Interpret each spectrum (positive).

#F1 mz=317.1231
strong (>30%): 209.081 [C11H13O4+] 197.081 [C10H13O4+] 281.102 [C14H17O6+ (loss of 2 H2O)] 194.056 263.094 227.093 182.057 [C9H10O4+•] 221.082 [C12H13O4+ (loss of C2H8O4)] 167.070 [C9H11O3+]
medium (5-30%): 223.099 185.079 178.063 [C10H10O3+•] 195.062 198.084
Interpretation: The ion is C14H21O8+. Possibly formed in the source. RT = 166 s

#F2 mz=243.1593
strong (>30%): 207.138 [C13H19O2+ (loss of 2 H2O)] 225.149 [C13H21O3+ (loss of H2O)] 149.095 225.112 99.044 [C5H7O2+] 143.106 [C8H15O2+] 243.160 [precursor]
medium (5-30%): 209.153 101.059 226.149 167.110 125.097 189.130 207.100
Interpretation: C13H23O4+; most likely C13H22O4 as [M+H]+. No structure assigned. RT = 169 s

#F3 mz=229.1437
strong (>30%): 211.133 [C12H19O3+ (loss of H2O)] 153.092 169.123 [C10H17O2+ (loss of C2H4O2)] 99.044 [C5H7O2+] 151.111 [C10H15O+ (loss of C2H6O3)] 193.122 [C12H17O2+ (loss of 2 H2O)]
medium (5-30%): 109.065 [C7H9O+] 95.048 135.080 [C9H11O+ (loss of C3H10O3)] 184.169 213.111 151.080 133.103 123.081 [C8H11O+]
Interpretation: C12H21O4+; most likely C12H20O4 as [M+H]+. No structure assigned. RT = 170 s

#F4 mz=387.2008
strong (>30%): 207.138 [C13H19O2+]
medium (5-30%): 225.150 [C13H21O3+] 189.128 [C13H17O+] 371.225 95.085 [C7H11+] 151.076 [C9H11O2+] 133.084 254.146 385.228 125.063 191.102 385.152 149.093 179.144 [C12H19O+]
Interpretation: The ion is C19H31O8+. RT = 171 s

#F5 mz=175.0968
strong (>30%): 157.086 [C8H13O3+ (loss of H2O)] 175.096 [precursor]
medium (5-30%): 111.082 139.076 [C8H11O2+ (loss of 2 H2O)] 116.110 91.056 123.055
weak (<5%): 95.087 147.124 76.041 131.109 132.071 133.062 125.095
Interpretation: C8H15O4+; most likely C8H14O4 as [M+H]+. No structure assigned. RT = 184 s

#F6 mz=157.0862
strong (>30%): 157.087 [precursor] 139.076 [C8H11O2+ (loss of H2O)] 83.085 [C6H11+ (loss of C2H2O3)] 111.081 [C7H11O+ (loss of CH2O2)] 97.064 [C6H9O+ (loss of C2H4O2)]
medium (5-30%): 95.084 101.022 112.115 121.101 140.079 139.113 87.043 [C4H7O2+ (loss of C4H6O)] 142.997 83.048
Interpretation: The ion is C8H13O3+. RT = 184 s

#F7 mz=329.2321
strong (>30%): 293.211 [C18H29O3+ (loss of 2 H2O)] 211.134 [C12H19O3+] 329.231 [precursor] 311.221 [C18H31O4+ (loss of H2O)] 157.123 [C9H17O2+]
medium (5-30%): 93.069 [C7H9+] 294.215 295.229 177.126 [C12H17O+] 121.101 [C9H13+] 99.080 [C6H11O+] 139.112 [C9H15O+] 97.099 107.086 [C8H11+]
Interpretation: C18H33O5+; most likely C18H32O5 as [M+H]+. No structure assigned. RT = 282 s

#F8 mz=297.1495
strong (>30%): 107.049 [C7H7O+]
medium (5-30%): 133.066 163.109 261.183 95.087 [C7H11+] 279.159 151.114 209.111 121.105 161.095 [C11H13O+] 278.216 108.053 281.211 107.085 [C8H11+]
Interpretation: The ion is C19H21O3+. RT = 284 s.
Ranked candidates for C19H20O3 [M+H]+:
  Platyphyllenone, O=C(C=CCCc1ccc(O)cc1)CCc1ccc(O)cc1: 0.18
  something else: 0.82

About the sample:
Listed for the study as a whole: Homo sapiens, environmental samples
Mass spectrometer: maXis
Preparation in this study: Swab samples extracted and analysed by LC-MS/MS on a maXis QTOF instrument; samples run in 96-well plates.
Material: house floor surface
Study: Amazon skin and environmental samples
Keywords: Amazon, skin, environment
